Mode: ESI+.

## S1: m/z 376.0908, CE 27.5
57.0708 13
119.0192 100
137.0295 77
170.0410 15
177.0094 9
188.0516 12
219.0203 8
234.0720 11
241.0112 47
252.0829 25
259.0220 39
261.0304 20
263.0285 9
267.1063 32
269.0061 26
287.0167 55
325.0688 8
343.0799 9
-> Unknown.

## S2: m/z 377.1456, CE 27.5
57.0344 9 C3H5O+
61.0293 5 C2H5O2+
69.0343 14 C4H5O+
70.0657 3
71.0498 4 C4H7O+
75.0446 3 C3H7O2+
81.0341 5 C5H5O+
84.0815 2
99.0444 6 C5H7O2+
120.0808 2
145.0760 3
172.0870 37 C10H10N3+
198.0661 9 C11H8N3O+
200.0819 4 C11H10N3O+
216.0767 21 C11H10N3O2+
243.0877 81
359.1354 4 C17H19N4O5+ (H2O lost)
377.1455 100 precursor
-> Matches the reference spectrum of Riboflavin. Formula C17H20N4O6, ion [M+H]+, structure Cc1cc2nc3c(=O)[nH]c(=O)nc-3n(CC(O)C(O)C(O)CO)c2cc1C. (Pteridines and derivatives).

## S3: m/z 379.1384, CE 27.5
55.0187 3
65.0394 2
85.0290 5 C4H5O2+
91.0547 100 C7H7+
99.0445 3
103.0393 4
109.0287 3
117.0701 5 C9H9+
127.0391 5 C6H7O3+
128.0621 3
129.0699 6 C10H9+
143.0856 4
145.0497 3
145.0648 4 C10H9O+
171.0804 4
173.0598 4
199.0752 7 C13H11O2+
217.0862 4 C13H13O3+
-> The ion is C19H23O8+.

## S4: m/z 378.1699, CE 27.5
70.0659 3
71.0499 4
79.0547 3
81.0704 3
85.0290 5 C4H5O2+
91.0548 2
95.0497 3
95.0860 3
103.0547 2
107.0495 100 C7H7O+
120.0809 91 C8H10N+
131.0492 2
136.0619 3
136.0759 4
165.0547 3
166.0862 94 C9H12NO2+
182.0817 3
272.1273 5
-> The ion is best explained as C23H24NO4+.

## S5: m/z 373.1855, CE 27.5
53.0394 11 C4H5+
55.0551 18 C4H7+
57.0344 23 C3H5O+
67.0551 83 C5H7+
69.0343 51 C4H5O+
81.0342 53 C5H5O+
81.0706 18 C6H9+
83.0498 24 C5H7O+
85.0290 20 C4H5O2+
97.0289 28 C5H5O2+
99.0446 13 C5H7O2+
109.0287 16 C6H5O2+
109.1016 75 C8H13+
127.0390 24 C6H7O3+
173.1173 60 C9H17O3+
229.1432 11 C12H21O4+
299.1496 13 C15H23O6+ (C3H6O2 lost)
373.1855 100 precursor
-> The ion is C18H29O8+.

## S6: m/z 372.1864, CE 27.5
61.0292 13 C2H5O2+
69.0343 39 C4H5O+
70.0303 23
70.0660 37
73.0292 75 C3H5O2+
84.0450 13
84.0816 29
85.0291 100 C4H5O2+
91.0581 62
97.0290 60 C5H5O2+
107.0493 20 C7H7O+
115.0393 31 C5H7O3+
127.0391 34 C6H7O3+
133.0495 35 C5H9O4+
145.0496 62 C6H9O4+
163.0600 26 C6H11O5+
269.9794 14
286.0103 16
-> The ion is C14H30NO10+. Class: Organooxygen compounds.

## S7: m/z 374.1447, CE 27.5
69.0344 5 C4H5O+
70.0659 20
72.0815 12
84.0450 8
84.0815 15
85.0290 18 C4H5O2+
86.0970 14
89.0392 5 C7H5+
97.0289 5 C5H5O2+
107.0496 8 C7H7O+
110.0716 5
117.0338 16 C8H5O+
120.0811 6
129.1024 10
145.0284 45 C9H5O2+
149.0598 6 C9H9O2+
177.0547 100 C10H9O3+
195.0653 45 C10H11O4+
-> The ion is C16H24NO9+. Class: Organooxygen compounds.

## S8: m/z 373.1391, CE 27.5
65.0393 4
83.0609 10 C4H7N2+
84.0450 19 C4H6NO+
101.0714 10 C4H9N2O+
107.0495 76 C7H7O+
111.0443 4
121.0286 100 C7H5O2+
129.0659 23 C5H9N2O2+
130.0499 23 C5H8NO3+
138.0549 4 C7H8NO2+
147.0763 11 C5H11N2O3+
190.0859 5 C11H12NO2+
207.1127 5 C11H15N2O2+
235.1080 5 C12H15N2O3+
249.0870 2
253.1182 12 C12H17N2O4+
267.0974 12 C12H15N2O5+
-> Ion formula probably C19H21N2O6+.

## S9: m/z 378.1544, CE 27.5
65.0392 3
69.0341 2
70.0660 4 C4H8N+
85.0290 5 C4H5O2+
92.0500 38 C6H6N+
93.0578 4
94.0656 6 C6H8N+
95.0497 2
107.0495 100 C7H7O+
110.0603 59 C6H8NO+
161.0297 3
171.0501 5 C4H11O7+
189.0611 4
272.1124 70
273.1173 4
378.1551 3 precursor
-> C19H24NO7+; most likely C19H23NO7 as [M+H]+. No structure assigned.

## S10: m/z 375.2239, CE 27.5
55.0551 7 C4H7+
60.0452 15 C2H6NO+
70.0659 31 C4H8N+
72.0816 100 C4H10N+
84.0451 9 C4H6NO+
84.0814 32 C5H10N+
86.0971 78 C5H12N+
87.0558 7 C3H7N2O+
110.0716 8 C5H8N3+
120.0809 9 C8H10N+
128.0454 8 C4H6N3O2+
128.1074 6 C7H14NO+
129.1024 17 C6H13N2O+
143.1180 14 C7H15N2O+
171.1131 7 C8H15N2O2+
173.1287 40 C8H17N2O2+
175.1076 19 C7H15N2O3+
201.1238 18 C9H17N2O3+
-> C16H31N4O6+; most likely C16H30N4O6 as [M+H]+. No structure assigned.

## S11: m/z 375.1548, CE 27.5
85.0289 3
98.9757 3
107.0496 3
110.0969 3
116.0497 8 C8H6N+
116.9862 4
120.0810 3
122.0603 3
134.9962 2
138.0911 5 C8H12NO+
144.0443 17 C9H6NO+
162.0549 8 C9H8NO2+
166.0863 10 C9H12NO2+
172.0392 69 C10H6NO2+
190.0499 10 C10H8NO3+
204.0655 100 C11H10NO3+
307.1064 9
357.1440 15
-> C19H23N2O6+; most likely C19H22N2O6 as [M+H]+. No structure assigned.

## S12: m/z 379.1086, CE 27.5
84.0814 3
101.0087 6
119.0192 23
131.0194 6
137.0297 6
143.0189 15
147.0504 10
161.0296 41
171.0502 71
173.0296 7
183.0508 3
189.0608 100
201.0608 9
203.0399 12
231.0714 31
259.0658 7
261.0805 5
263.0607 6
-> No annotation.

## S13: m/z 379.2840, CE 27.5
55.0551 23 C4H7+
67.0550 22 C5H7+
69.0707 29 C5H9+
81.0705 43 C6H9+
93.0706 33 C7H9+
95.0862 31 C7H11+
105.0703 17 C8H9+
107.0859 37 C8H11+
111.0444 35 C6H7O2+
125.0600 20 C7H9O2+
135.0808 22 C9H11O+
135.1171 17 C10H15+
138.1028 33
305.2469 76
319.2627 27
347.2580 100 C22H35O3+ (CH4O lost)
351.2885 29
379.2858 46 precursor
-> The ion is C23H39O4+.

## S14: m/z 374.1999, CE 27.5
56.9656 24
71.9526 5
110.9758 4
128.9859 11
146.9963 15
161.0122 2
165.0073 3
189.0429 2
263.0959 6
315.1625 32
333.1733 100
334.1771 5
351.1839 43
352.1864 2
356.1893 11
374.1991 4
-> Unassigned.

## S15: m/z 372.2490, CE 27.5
67.0550 3
70.0658 2
81.0706 3
86.0606 2
86.0970 100 C5H12N+
107.0496 5 C7H7O+
146.1176 18 C7H16NO2+
227.1388 4
259.2019 4 C13H27N2O3+
-> C18H34N3O5+; most likely C18H33N3O5 as [M+H]+. No structure assigned. Class: Polypeptides.

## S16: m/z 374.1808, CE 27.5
60.0452 7 C2H6NO+
69.0342 3
70.0620 4
70.0658 6 C4H8N+
71.0499 15 C4H7O+
84.0814 4 C5H10N+
85.0291 6 C4H5O2+
86.0606 3
88.0763 24 C4H10NO+
97.0289 3
106.0866 78 C4H12NO2+
107.0495 100 C7H7O+
108.0528 2
127.0389 2
148.0972 3
212.1283 3
268.1390 52 C10H22NO7+
374.1808 20 precursor
-> C17H28NO8+; most likely C17H27NO8 as [M+H]+. No structure assigned.

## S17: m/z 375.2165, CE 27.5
67.0550 15 C5H7+
69.0707 9 C5H9+
79.0549 13 C6H7+
81.0706 15 C6H9+
91.0548 12 C7H7+
93.0704 13 C7H9+
105.0703 15 C8H9+
107.0495 100 C7H7O+
130.0500 16
133.0649 22 C9H9O+
145.0648 77 C10H9O+
157.0648 26 C11H9O+
159.0805 17 C11H11O+
161.0598 27 C10H9O2+
171.0803 11 C12H11O+
200.1281 67
301.1798 21 C19H25O3+ (C3H6O2 lost)
375.2169 23 precursor
-> The ion is C22H31O5+.

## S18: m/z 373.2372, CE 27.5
67.0550 76 C5H7+
79.0549 52 C6H7+
81.0706 94 C6H9+
91.0547 58 C7H7+
93.0705 73 C7H9+
95.0860 62 C7H11+
105.0703 55 C8H9+
107.0859 66 C8H11+
109.1015 47 C8H13+
119.0858 44 C9H11+
121.1015 58 C9H13+
125.0599 55 C7H9O2+
133.1012 47 C10H13+
145.1012 52 C11H13+
153.0548 51 C8H9O3+
159.1168 46 C12H15+
337.2162 86 C23H29O2+ (2 H2O lost)
355.2275 100 C23H31O3+ (H2O lost)
-> The ion is C23H33O4+.

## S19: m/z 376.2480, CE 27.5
87.0446 16 C4H7O2+
106.0656 3 C7H8N+
107.0493 1
117.0576 1
118.0654 8 C8H8N+
121.0649 3 C8H9O+
131.0731 3
132.0810 3 C9H10N+
146.0965 6 C10H12N+
160.1122 5 C11H14N+
204.1022 1
244.2062 3 C17H26N+
256.0956 2
272.2008 42 C18H26NO+
273.2044 2
290.2114 18 C18H28NO2+ (C4H6O2 lost)
302.1212 1
376.2481 100 precursor
-> Ion formula probably C22H34NO4+.

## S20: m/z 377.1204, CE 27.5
55.0548 5 C4H7+
67.0548 5 C5H7+
81.0705 9 C6H9+
91.0545 7 C7H7+
93.0702 5 C7H9+
95.0860 5 C7H11+
105.0702 9 C8H9+
107.0495 16 C7H7O+
107.0857 6 C8H11+
127.0002 5 C3H4NaO4+
229.1204 18 C13H18NaO2+
249.0972 6 C10H17O7+
267.1071 8
273.1099 30 C14H18NaO4+
291.1182 8
309.1170 8
333.1310 19 C16H22NaO6+ (CO2 lost)
377.1199 100 precursor
-> C17H22NaO8+; most likely C17H22O8 as [M+Na]+. No structure assigned.

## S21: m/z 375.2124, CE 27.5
67.0551 5 C5H7+
81.0341 13 C5H5O+
83.0498 5 C5H7O+
83.0862 5 C6H11+
84.0450 66 C4H6NO+
91.0549 5 C7H7+
95.0497 4 C6H7O+
96.0447 4 C5H6NO+
101.0714 5 C4H9N2O+
105.0704 4
107.0494 6 C7H7O+
121.0285 4
130.0500 91 C5H8NO3+
147.0764 100 C5H11N2O3+
193.1219 8 C12H17O2+
211.1329 22 C12H19O3+
250.1435 13 C14H20NO3+
268.1550 5 C14H22NO4+
-> C17H31N2O7+; most likely C17H30N2O7 as [M+H]+. No structure assigned. Class: Carboxylic acids and derivatives.

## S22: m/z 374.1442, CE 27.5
69.0342 4 C4H5O+
70.0658 6
81.0341 9 C5H5O+
85.0289 17 C4H5O2+
89.0390 5 C7H5+
97.0287 5 C5H5O2+
107.0494 13 C7H7O+
117.0337 16 C8H5O+
121.0286 8 C7H5O2+
122.0319 5
130.0501 4
145.0283 45 C9H5O2+
145.0495 4
149.0596 7 C9H9O2+
163.0383 4
177.0546 100 C10H9O3+
193.1223 4 C12H17O2+
195.0651 44 C10H11O4+
-> The ion is C16H24NO9+. Class: Organooxygen compounds.

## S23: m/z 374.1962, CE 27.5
65.0394 3
111.0444 3
121.0287 100 C7H5O2+
122.0319 2
236.1645 5 C14H22NO2+
254.1751 11 C14H24NO3+
356.1858 7 C21H26NO4+ (H2O lost)
374.1965 6 precursor
-> The ion is C21H28NO5+.

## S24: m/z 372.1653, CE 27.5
69.0343 20 C4H5O+
70.0659 18 C4H8N+
81.0341 11 C5H5O+
84.0450 11 C4H6NO+
85.0290 52 C4H5O2+
97.0289 20 C5H5O2+
105.0702 17 C8H9+
107.0495 100 C7H7O+
121.0287 22 C7H5O2+
121.0650 16 C8H9O+
133.0649 41 C9H9O+
149.0599 45 C9H9O2+
150.0914 32 C9H12NO+
162.0914 15 C10H12NO+
174.0916 12 C11H12NO+
192.1020 35 C11H14NO2+
210.1126 52 C11H16NO3+
372.1664 16 precursor
-> The ion is C17H26NO8+.

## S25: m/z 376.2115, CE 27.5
67.0551 15 C5H7+
79.0549 23 C6H7+
81.0341 25 C5H5O+
81.0705 17 C6H9+
91.0548 32 C7H7+
103.0546 23 C8H7+
105.0703 49 C8H9+
119.0731 13 C8H9N+•
120.0810 100 C8H10N+
130.0652 18 C9H8N+
166.0864 30 C9H12NO2+
193.1224 27 C12H17O2+
211.1329 39 C12H19O3+
286.1800 61 C18H24NO2+ (C3H6O3 lost)
304.1905 75
330.2060 24
332.1858 22 C19H26NO4+ (C2H4O lost)
376.2115 25 precursor
-> The ion is C21H30NO5+.

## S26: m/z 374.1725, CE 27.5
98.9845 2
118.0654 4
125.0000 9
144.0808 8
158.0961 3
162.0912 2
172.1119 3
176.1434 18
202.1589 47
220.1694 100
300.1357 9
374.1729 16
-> Unassigned.

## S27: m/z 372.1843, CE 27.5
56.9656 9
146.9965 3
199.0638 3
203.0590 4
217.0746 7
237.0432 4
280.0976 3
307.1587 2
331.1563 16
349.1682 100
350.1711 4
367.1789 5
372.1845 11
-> Not annotated.

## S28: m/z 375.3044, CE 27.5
55.0550 5 C4H7+
57.0708 9 C4H9+
69.0707 53 C5H9+
81.0704 7 C6H9+
83.0862 10 C6H11+
157.1010 13 C12H13+
181.1012 6 C14H13+
193.1015 6 C15H13+
195.1166 8 C15H15+
207.1169 7 C16H15+
209.1325 11 C16H17+
221.1327 5 C17H17+
223.1487 11 C17H19+
235.1481 21 C18H19+
249.1638 27 C19H21+
250.1712 14
251.1794 17 C19H23+
375.3044 100 precursor
-> The ion is C28H39+.

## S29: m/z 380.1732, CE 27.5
57.0708 4 C4H9+
69.0707 18 C5H9+
70.0408 9
83.0485 8 C5H7O+
96.0562 35 C4H6N3+
97.0640 5
100.0511 4 C3H6N3O+
110.0712 4
114.0664 4 C4H8N3O+
115.0757 2
123.0794 3
138.1026 100 C7H12N3+
197.0731 5 C11H14ClO+
199.0699 2
380.1736 51 precursor
-> C19H27ClN3O3+; most likely C19H26ClN3O3 as [M+H]+. No structure assigned. Class: Benzene and substituted derivatives.

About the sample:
Source given for the study: Cucurbita moschata
Instrument: Q Exactive
Project: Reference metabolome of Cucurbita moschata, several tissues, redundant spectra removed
